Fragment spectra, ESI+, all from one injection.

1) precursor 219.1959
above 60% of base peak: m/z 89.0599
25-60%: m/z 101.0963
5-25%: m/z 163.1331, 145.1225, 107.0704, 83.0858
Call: The ion is C12H27O3+. Eluted at 9.9 min.
Peaks: m/z 163.1331 C8H19O3+ loss of C4H8; m/z 145.1225 C8H17O2+ loss of C4H10O; m/z 107.0704 C4H11O3+; m/z 101.0963 C6H13O+; m/z 83.0858 C6H11+

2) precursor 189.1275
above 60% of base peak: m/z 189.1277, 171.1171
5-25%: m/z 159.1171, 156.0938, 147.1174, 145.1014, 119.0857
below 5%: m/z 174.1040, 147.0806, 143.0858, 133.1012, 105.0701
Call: The ion is C13H17O+. Eluted at 9.8 min.
Peaks: m/z 189.1277 precursor; m/z 171.1171 C13H15+ loss of H2O; m/z 159.1171 C12H15+ loss of CH2O; m/z 156.0938 C12H12+•; m/z 147.1174 C11H15+ loss of C2H2O; m/z 147.0806 C10H11O+ loss of C3H6; m/z 145.1014 C11H13+ loss of C2H4O; m/z 143.0858 C11H11+ loss of C2H6O; m/z 133.1012 C10H13+ loss of C3H4O; m/z 119.0857 C9H11+ loss of C4H6O; m/z 105.0701 C8H9+ loss of C5H8O

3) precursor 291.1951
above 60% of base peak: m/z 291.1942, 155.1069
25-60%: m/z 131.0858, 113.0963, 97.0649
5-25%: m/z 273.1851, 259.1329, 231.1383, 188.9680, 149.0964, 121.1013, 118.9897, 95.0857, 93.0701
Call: Best ion formula, uncertain: C18H27O3+. This ion alone may not settle the call. Eluted at 9.9 min.
Peaks: m/z 291.1942 precursor; m/z 273.1851 C18H25O2+ loss of H2O; m/z 231.1383 C15H19O2+ loss of C3H8O; m/z 155.1069 C9H15O2+; m/z 149.0964 C10H13O+; m/z 131.0858 C10H11+; m/z 121.1013 C9H13+; m/z 113.0963 C7H13O+; m/z 97.0649 C6H9O+; m/z 95.0857 C7H11+; m/z 93.0701 C7H9+

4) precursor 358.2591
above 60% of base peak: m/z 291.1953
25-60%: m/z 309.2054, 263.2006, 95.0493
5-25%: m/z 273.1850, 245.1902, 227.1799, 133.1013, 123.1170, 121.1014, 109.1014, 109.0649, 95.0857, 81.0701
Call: The ion is C19H36NO5+. Eluted at 9.9 min.
Peaks: m/z 309.2054 C18H29O4+ loss of CH7NO; m/z 291.1953 C18H27O3+ loss of CH9NO2; m/z 273.1850 C18H25O2+ loss of CH11NO3; m/z 263.2006 C17H27O2+ loss of C2H9NO3; m/z 245.1902 C17H25O+; m/z 227.1799 C17H23+; m/z 133.1013 C10H13+; m/z 123.1170 C9H15+; m/z 121.1014 C9H13+; m/z 109.1014 C8H13+; m/z 109.0649 C7H9O+; m/z 95.0857 C7H11+; m/z 95.0493 C6H7O+; m/z 81.0701 C6H9+

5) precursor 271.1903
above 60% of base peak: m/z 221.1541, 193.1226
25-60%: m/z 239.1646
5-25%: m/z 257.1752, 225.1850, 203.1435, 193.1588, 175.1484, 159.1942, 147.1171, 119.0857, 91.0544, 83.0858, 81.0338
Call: Ion C15H27O4+, likely [M+H]+ of C15H26O4; structure open. Eluted at 9.8 min.
Peaks: m/z 257.1752 C14H25O4+ loss of CH2; m/z 239.1646 C14H23O3+ loss of CH4O; m/z 225.1850 C14H25O2+ loss of CH2O2; m/z 221.1541 C14H21O2+ loss of CH6O2; m/z 203.1435 C14H19O+ loss of CH8O3; m/z 193.1588 C13H21O+ loss of C2H6O3; m/z 193.1226 C12H17O2+ loss of C3H10O2; m/z 175.1484 C13H19+ loss of C2H8O4; m/z 147.1171 C11H15+; m/z 119.0857 C9H11+; m/z 91.0544 C7H7+; m/z 83.0858 C6H11+; m/z 81.0338 C5H5O+

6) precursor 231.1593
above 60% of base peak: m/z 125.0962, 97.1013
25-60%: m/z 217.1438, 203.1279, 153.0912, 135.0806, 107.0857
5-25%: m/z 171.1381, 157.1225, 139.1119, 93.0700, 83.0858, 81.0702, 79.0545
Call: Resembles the [M+H]+ spectrum of Azelaic acid (O=C(O)CCCCCCCC(=O)O, m/z 189.1121); the precursor differs by +C3H6. Formula C12H22O4, [M+H]+. Treat the relationship as a lead only. Eluted at 9.8 min.
Peaks: m/z 153.0912 C9H13O2+ loss of C3H10O2; m/z 135.0806 C9H11O+ loss of C3H12O3; m/z 125.0962 C8H13O+; m/z 107.0857 C8H11+; m/z 97.1013 C7H13+; m/z 93.0700 C7H9+; m/z 83.0858 C6H11+; m/z 81.0702 C6H9+; m/z 79.0545 C6H7+

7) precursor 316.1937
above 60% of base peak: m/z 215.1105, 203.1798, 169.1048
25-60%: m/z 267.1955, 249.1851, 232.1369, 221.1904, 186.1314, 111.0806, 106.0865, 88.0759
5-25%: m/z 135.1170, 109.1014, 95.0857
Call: Ion C16H30NO3S+, likely [M+H]+ of C16H29NO3S; structure open. Eluted at 9.9 min.
Peaks: m/z 267.1955 C16H27O3+ loss of H3NS; m/z 249.1851 C16H25O2+ loss of H5NOS; m/z 232.1369 C11H22NO2S+ loss of C5H8O; m/z 221.1904 C15H25O+ loss of CH5NO2S; m/z 215.1105 C11H19O2S+; m/z 203.1798 C15H23+; m/z 186.1314 C10H20NS+; m/z 169.1048 C10H17S+; m/z 135.1170 C10H15+; m/z 111.0806 C7H11O+; m/z 109.1014 C8H13+; m/z 106.0865 C4H12NO2+; m/z 95.0857 C7H11+; m/z 88.0759 C4H10NO+

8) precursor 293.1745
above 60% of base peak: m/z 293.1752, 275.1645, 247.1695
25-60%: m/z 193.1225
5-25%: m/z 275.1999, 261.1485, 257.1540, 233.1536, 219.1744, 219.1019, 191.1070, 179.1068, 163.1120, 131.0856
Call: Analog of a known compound (CC(C(=O)O)=C1CCC2(C)CCC(=O)C(C)C2C1=O); mass difference +28.0313, +C2H4. So [M+H]+ of C17H24O4. The scaffold is a hypothesis. Eluted at 9.8 min.
Peaks: m/z 293.1752 precursor; m/z 275.1645 C17H23O3+ loss of H2O; m/z 257.1540 C17H21O2+ loss of 2 H2O; m/z 247.1695 C16H23O2+ loss of CH2O2; m/z 233.1536 C15H21O2+ loss of C2H4O2; m/z 219.1744 C15H23O+ loss of C2H2O3; m/z 191.1070 C12H15O2+; m/z 179.1068 C11H15O2+; m/z 163.1120 C11H15O+; m/z 131.0856 C10H11+

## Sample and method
Source given for the study: environmental samples
Mass spectrometer: Q-Exactive
Preparation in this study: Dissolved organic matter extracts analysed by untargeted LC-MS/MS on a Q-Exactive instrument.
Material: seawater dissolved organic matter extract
Method: Q-Exactive LC-MS/MS
Dataset: DOM Scripps Pier - 02162016
Keywords: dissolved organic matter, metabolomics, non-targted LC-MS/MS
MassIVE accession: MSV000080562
